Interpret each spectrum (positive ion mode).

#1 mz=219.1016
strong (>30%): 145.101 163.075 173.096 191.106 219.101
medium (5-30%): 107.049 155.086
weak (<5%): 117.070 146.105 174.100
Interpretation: Ion formula C13H15O3+; adduct and structure open. tR 3.8 min.
Possible structures for C13H16O4 [M+H-H2O]+ (probability): Ibuprofen carboxy acid, CC(Cc1ccc(C(C)C(=O)O)cc1)C(=O)O 30%; something else 70%

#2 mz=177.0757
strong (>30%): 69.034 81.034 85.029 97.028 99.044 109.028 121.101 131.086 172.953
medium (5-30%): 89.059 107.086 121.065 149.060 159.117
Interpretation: Ion formula C7H13O5+; adduct and structure open. tR 4.5 min.
Possible structures (probability): 4-methoxy-6,8-dioxabicyclo[3.2.1]octane-2,3-diol, COC1C2OCC(O2)C(O)C1O as [M+H]+ 19%; 2-methoxy-6,8-dioxabicyclo[3.2.1]octane-3,4-diol, COC1C2COC(O2)C(O)C1O as [M+H]+ 4%; 3-methoxy-6,8-dioxabicyclo[3.2.1]octane-2,4-diol, COC1C(O)C2COC(O2)C1O as [M+H]+ 4%; 6-O-Methyl-galactopyranose, COCC1OC(O)C(O)C(O)C1O as [M+H-H2O]+ 4%; 5-methoxy-7-oxabicyclo[4.1.0]heptane-2,3,4-triol, COC1C(O)C(O)C(O)C2OC12 as [M+H]+ 4%; something else 65%

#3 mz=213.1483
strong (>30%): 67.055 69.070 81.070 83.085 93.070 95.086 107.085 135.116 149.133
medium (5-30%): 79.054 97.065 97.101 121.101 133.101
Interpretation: Level 2: Dodecanedioic acid | C12H22O4 | [M+H-H2O]+ | O=C(O)CCCCCCCCCCC(=O)O Shorthand FA 12:1;O2. The spectrum does not place double bonds or branches. tR 4.4 min.

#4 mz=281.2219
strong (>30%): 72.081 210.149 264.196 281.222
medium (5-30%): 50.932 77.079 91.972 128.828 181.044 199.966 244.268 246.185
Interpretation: Ion C16H29N2O2+, likely [M+H]+ of C16H28N2O2; structure open. tR 3.8 min.

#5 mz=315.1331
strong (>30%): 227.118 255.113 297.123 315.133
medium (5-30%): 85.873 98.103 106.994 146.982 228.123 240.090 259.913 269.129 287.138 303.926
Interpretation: Ion C17H19N2O4+, likely [M+H]+ of C17H18N2O4; structure open. tR 4.3 min.

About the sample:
Sample origin: Homo sapiens
Instrument: Q Exactive
Extract: 80% methanol
Material: saliva
Time: waking
Project: SEED - Saliva Dataset
Repository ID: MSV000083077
